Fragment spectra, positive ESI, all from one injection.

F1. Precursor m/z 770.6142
590.551	100 "C38H72NO3+"
608.563	34 "C38H74NO4+"
282.279	32 "C18H36NO+"
264.269	30 "C18H34N+"
300.289	24 "C18H38NO2+"
194.103	20 "C7H16NO5+"
572.538	18
95.086	10 "C7H11+"
318.301	8 "C18H40NO3+"
81.070	8 "C6H9+"
265.253	7 "C18H33O+"
121.101	7
109.101	6 "C8H13+"
123.117	5 "C9H15+"
310.311	5 "C20H40NO+"
135.117	4 "C10H15+"
93.070	4
97.101	4
Result: C44H84NO9+; most likely C44H83NO9 as [M+H]+. No structure assigned. Likely class: Fatty Acyls. Retention time: 9.9 min.

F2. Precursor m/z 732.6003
552.535	100 "C35H70NO3+"
570.546	49 "C35H72NO4+"
284.295	38 "C18H38NO+"
534.524	22 "C35H68NO2+"
266.284	20 "C18H36N+"
95.086	10 "C7H11+"
81.070	8 "C6H9+"
268.264	7 "C17H34NO+"
298.311	6 "C19H40NO+"
109.101	6 "C8H13+"
83.086	5 "C6H11+"
302.306	5 "C18H40NO2+"
326.306	5 "C20H40NO2+"
97.101	5 "C7H13+"
254.285	4
280.300	3
Result: C41H82NO9+; most likely C41H81NO9 as [M+H]+. No structure assigned. Retention time: 9.9 min.

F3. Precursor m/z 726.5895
546.525	100 "C36H68NO2+"
159.028	100
685.466	46
282.280	30 "C18H36NO+"
564.536	25 "C36H70NO3+"
264.269	10 "C18H34N+"
95.085	8 "C7H11+"
81.070	8 "C6H9+"
121.101	7
300.290	7 "C18H38NO2+"
135.117	6 "C10H15+"
528.515	5 "C36H66NO+"
109.101	5 "C8H13+"
97.101	4 "C7H13+"
93.070	4 "C7H9+"
83.086	4
Result: C42H80NO8+; most likely C42H79NO8 as [M+H]+. No structure assigned. Likely class: Sphingolipids. Retention time: 10.0 min.

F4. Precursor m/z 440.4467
422.436	100 "C28H56NO+"
405.410	55 "C28H53O+"
97.101	45 "C7H13+"
83.086	38 "C6H11+"
95.086	33 "C7H11+"
111.117	25 "C8H15+"
81.070	25 "C6H9+"
387.399	24 "C28H51+"
109.101	23 "C8H13+"
135.117	18 "C10H15+"
121.101	16
123.117	15 "C9H15+"
149.133	14 "C11H17+"
85.101	13 "C6H13+"
100.076	11 "C5H10NO+"
125.133	10 "C9H17+"
97.065	9 "C6H9O+"
163.148	9 "C12H19+"
Result: C28H58NO2+; most likely C28H57NO2 as [M+H]+. No structure assigned. Retention time: 10.0 min.

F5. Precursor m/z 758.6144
578.551	100 "C37H72NO3+"
596.562	36 "C37H74NO4+"
310.311	31 "C20H40NO+"
560.541	21 "C37H70NO2+"
292.300	18 "C20H38N+"
268.264	8 "C17H34NO+"
95.086	8 "C7H11+"
81.070	6 "C6H9+"
352.323	5 "C22H42NO2+"
328.321	5 "C20H42NO2+"
135.117	4 "C10H15+"
97.101	4 "C7H13+"
83.086	4
109.101	4
121.101	4
107.086	3
Result: [M+H]+ of HexCer 37:1;O3, C43H83NO9. Retention time: 10.1 min.

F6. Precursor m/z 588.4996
588.500	100 "C37H66NO4+ precursor"
570.488	68 "C37H64NO3+"
95.086	32 "C7H11+"
552.476	30 "C37H62NO2+"
163.148	26 "C12H19+"
191.180	23 "C14H23+"
109.101	22 "C8H13+"
201.164	22 "C15H21+"
149.133	21 "C11H17+"
102.055	21 "C4H8NO2+"
107.086	18 "C8H11+"
81.070	17 "C6H9+"
121.101	16
123.117	14 "C9H15+"
137.133	12 "C10H17+"
135.117	11 "C10H15+"
534.467	11 "C37H60NO+"
475.429	10 "C35H55+"
Result: C37H66NO4+; most likely C37H65NO4 as [M+H]+. No structure assigned. Likely class: Prenol lipids. Retention time: 10.1 min.
Possible structures for C37H65NO4 [M+H]+ (probability): CC(=O)NCC(O)C(O)C(O)CCC(C)C1CCC2(C)C1CCC1(C)C2CCC2C3(C)CCCC(C)(C)C3CCC21C (in silico): 0.15; CC(=O)OC(CN)C(O)C(O)CCC(C)C1CCC2(C)C1CCC1(C)C2CCC2C3(C)CCCC(C)(C)C3CCC21C: 0.07; none of these: 0.78

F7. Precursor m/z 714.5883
534.525	100 "C35H68NO2+"
552.536	40 "C35H70NO3+"
296.295	21 "C19H38NO+"
256.264	14 "C16H34NO+"
95.086	12 "C7H11+"
278.285	11 "C19H36N+"
81.070	8 "C6H9+"
93.070	7 "C7H9+"
314.306	6 "C19H40NO2+"
83.086	6 "C6H11+"
121.101	6
310.309	6
107.086	6 "C8H11+"
109.102	6 "C8H13+"
135.117	5 "C10H15+"
97.101	5 "C7H13+"
149.133	4 "C11H17+"
516.510	4
Result: C41H80NO8+; most likely C41H79NO8 as [M+H]+. No structure assigned. Retention time: 10.2 min.

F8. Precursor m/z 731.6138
713.603	100 "C41H81N2O7+"
431.349	36 "C23H47N2O5+"
445.364	33 "C24H49N2O5+"
110.060	27 "C6H8NO+"
731.619	25 "C41H83N2O8+ precursor"
188.091	20 "C8H14NO4+"
382.296	20 "C22H40NO4+"
205.119	17 "C8H17N2O4+"
473.360	16 "C25H49N2O6+"
681.579	14 "C40H77N2O6+"
427.354	12 "C24H47N2O4+"
428.338	12 "C24H46NO5+"
410.328	11
399.322	11 "C22H43N2O4+"
695.594	11 "C41H79N2O6+"
278.284	10 "C19H36N+"
441.330	9
111.044	9 "C6H7O2+"
Result: Best ion formula, uncertain: C41H83N2O8+. This ion alone may not settle the call. Retention time: 10.2 min.

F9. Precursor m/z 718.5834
538.520	100 "C34H68NO3+"
284.296	24 "C18H38NO+"
266.285	23 "C18H36N+"
556.530	16 "C34H70NO4+"
272.259	10 "C16H34NO2+"
520.510	9 "C34H66NO2+"
95.086	8 "C7H11+"
81.070	6 "C6H9+"
254.285	5 "C17H36N+"
83.086	4 "C6H11+"
109.101	4
97.102	3
91.905	3
Result: C40H80NO9+; most likely C40H79NO9 as [M+H]+. No structure assigned. Likely class: Sphingolipids. Retention time: 10.2 min.

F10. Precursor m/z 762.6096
582.546	100 "C36H72NO4+"
282.280	58 "C18H36NO+"
600.557	33 "C36H74NO5+"
264.269	27 "C18H34N+"
564.533	24
300.290	18 "C18H38NO2+"
310.310	13 "C20H40NO+"
265.253	9 "C18H33O+"
91.904	7
292.300	6 "C20H38N+"
81.070	6 "C6H9+"
97.102	6 "C7H13+"
93.070	5 "C7H9+"
254.248	5 "C16H32NO+"
328.322	5 "C20H42NO2+"
252.269	4 "C17H34N+"
86.060	4
270.278	4
Result: C42H84NO10+; most likely C42H83NO10 as [M+H]+. No structure assigned. Retention time: 10.3 min.

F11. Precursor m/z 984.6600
339.290	100 "C21H39O3+"
287.237	24 "C20H31O+"
203.180	17 "C15H23+"
269.226	16 "C20H29+"
95.085	12 "C7H11+"
91.905	12
81.070	11 "C6H9+"
361.274	10 "C23H37O3+"
109.101	9 "C8H13+"
171.117	9 "C13H15+"
625.515	8
350.921	8
133.101	8 "C10H13+"
83.085	8 "C6H11+"
135.117	8 "C10H15+"
97.029	7 "C5H5O2+"
570.682	7
145.101	7 "C11H13+"
Result: digalactosyldiacylglycerol; DGDG 18:1_20:4; C53H90O15; [M+NH4]+. Double-bond positions are not determined. Retention time: 10.3 min.

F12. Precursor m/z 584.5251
310.274	100 "C19H36NO2+"
566.514	56 "C35H68NO4+"
548.504	46 "C35H66NO3+"
338.306	33 "C21H40NO2+"
296.259	28 "C18H34NO2+"
278.248	27 "C18H32NO+"
292.264	18 "C19H34NO+"
534.488	16 "C34H64NO3+"
328.285	16 "C19H38NO3+"
146.081	14 "C6H12NO3+"
110.060	14 "C6H8NO+"
84.045	12 "C4H6NO+"
98.060	12 "C5H8NO+"
552.499	12 "C34H66NO4+"
112.076	11 "C6H10NO+"
116.071	10 "C5H10NO2+"
324.290	10 "C20H38NO2+"
584.525	10 "C35H70NO5+ precursor"
Result: The ion is C35H70NO5+. Retention time: 10.3 min.

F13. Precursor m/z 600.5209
116.071	100 "C5H10NO2+"
84.045	72 "C4H6NO+"
98.060	31 "C5H8NO+"
582.507	31
256.264	30 "C16H34NO+"
600.526	27 "C35H70NO6+ precursor"
326.269	18 "C19H36NO3+"
330.265	15 "C18H36NO4+"
362.291	14 "C19H40NO5+"
312.253	14 "C18H34NO3+"
228.233	13 "C14H30NO+"
354.301	13 "C21H40NO3+"
568.495	12 "C34H66NO5+"
234.222	12 "C16H28N+"
114.055	12 "C5H8NO2+"
294.243	12 "C18H32NO2+"
344.280	11 "C19H38NO4+"
91.902	10
Result: C35H70NO6+; most likely C35H69NO6 as [M+H]+. No structure assigned. Retention time: 10.4 min.

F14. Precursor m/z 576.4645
105.001	100 "C3H5O2S+"
85.101	14 "C6H13+"
345.210	13
97.101	11 "C7H13+"
531.408	10 "C30H59O5S+"
111.117	9 "C8H15+"
123.011	8 "C3H7O3S+"
273.188	6 "C15H29O2S+"
291.199	5 "C15H31O3S+"
83.086	5 "C6H11+"
77.006	4 "C2H5OS+"
Result: C32H66NO5S+; most likely C32H62O5S as [M+NH4]+. No structure assigned. Retention time: 10.4 min.

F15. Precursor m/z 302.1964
144.066	100 "C6H10NO3+"
162.076	48 "C6H12NO4+ (piece *NC(CCCC(=O)O)C(=O)O)"
116.071	30 "C5H10NO2+"
98.060	26 "C5H8NO+"
81.070	10 "C6H9+"
123.117	8 "C9H15+"
256.190	3
Result: [M+H]+, C15H27NO5, CCCCCCCCC(=O)NC(CCCC(=O)O)C(=O)O, aminoadipic-acid-C9:0 [level 2]. Retention time: 10.5 min.

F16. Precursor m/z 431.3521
167.070	100 "C9H11O3+"
431.351	39 "C28H47O3+ precursor"
151.075	17 "C9H11O2+"
207.101	14 "C12H15O3+"
193.086	11 "C11H13O3+"
165.055	9 "C9H9O3+"
85.101	9 "C6H13+"
165.091	9 "C10H13O2+"
95.086	8 "C7H11+"
221.118	7 "C13H17O3+"
217.123	6 "C14H17O2+"
137.060	5 "C8H9O2+"
189.091	5 "C12H13O2+"
179.070	5 "C10H11O3+"
203.107	4 "C13H15O2+"
83.085	4 "C6H11+"
81.070	4 "C6H9+"
181.087	4 "C10H13O3+"
Result: The ion is C28H47O3+. Retention time: 10.5 min.

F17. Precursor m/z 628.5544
310.274	100 "C19H36NO2+"
278.249	46 "C18H32NO+"
592.530	43 "C37H70NO4+"
610.540	34 "C37H72NO5+"
296.259	24 "C18H34NO2+"
114.055	23 "C5H8NO2+"
578.514	19 "C36H68NO4+"
81.070	17 "C6H9+"
84.045	16 "C4H6NO+"
112.076	14 "C6H10NO+"
146.081	12 "C6H12NO3+"
110.060	11 "C6H8NO+"
378.266	11
338.306	10 "C21H40NO2+"
116.071	9 "C5H10NO2+"
121.065	9 "C8H9O+"
95.085	9 "C7H11+"
109.101	8 "C8H13+"
Result: C37H74NO6+; most likely C37H73NO6 as [M+H]+. No structure assigned. Retention time: 10.6 min.

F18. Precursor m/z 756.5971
276.269	100 "C19H34N+"
558.525	22 "C37H68NO2+"
259.243	16 "C19H31+"
576.537	11 "C37H70NO3+"
300.290	10 "C18H38NO2+"
294.280	9 "C19H36NO+"
204.087	8 "C8H14NO5+"
96.081	8 "C6H10N+"
126.055	8 "C6H8NO2+"
147.117	7 "C11H15+"
108.081	7 "C7H10N+"
95.085	7 "C7H11+"
105.070	6 "C8H9+"
133.101	6 "C10H13+"
144.066	6 "C6H10NO3+"
396.348	6 "C24H46NO3+"
81.070	5 "C6H9+"
97.101	5 "C7H13+"
Result: C43H82NO9+; most likely C43H81NO9 as [M+H]+. No structure assigned. Retention time: 10.6 min.

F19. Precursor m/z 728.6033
548.541	100 "C36H70NO2+"
566.551	30 "C36H72NO3+"
284.295	29 "C18H38NO+"
266.285	17 "C18H36N+"
95.086	9 "C7H11+"
81.070	8
530.530	7 "C36H68NO+"
97.101	6 "C7H13+"
310.312	5
83.086	5
109.101	5 "C8H13+"
302.307	5 "C18H40NO2+"
256.263	3
Result: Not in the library, but it fragments like HexCer 42:1;O2 offset by -84.0939 = -C6H12. Ion C42H82NO8+, neutral C42H81NO8. Suggests C6H12 fewer (shorter chain). Treat the relationship as a lead only. Retention time: 10.6 min.

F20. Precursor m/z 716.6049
536.540	100 "C35H70NO2+"
554.551	30 "C35H72NO3+"
298.311	20 "C19H40NO+"
284.294	14 "C18H38NO+"
270.279	12 "C17H36NO+"
256.263	12 "C16H34NO+"
280.300	9 "C19H38N+"
95.086	6 "C7H11+"
266.285	6 "C18H36N+"
81.070	5 "C6H9+"
109.101	5 "C8H13+"
518.531	4 "C35H68NO+"
698.636	4
83.086	4
316.322	4
523.471	3
97.101	3
123.117	3
Result: [M+H]+ of HexCer 35:0;O2, C41H81NO8. Retention time: 10.6 min.

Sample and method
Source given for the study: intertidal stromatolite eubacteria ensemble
Acquired on: Q Exactive
Preparation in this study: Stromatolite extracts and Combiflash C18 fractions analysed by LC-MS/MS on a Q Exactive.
Sample: setting: intertidal pool
Dataset: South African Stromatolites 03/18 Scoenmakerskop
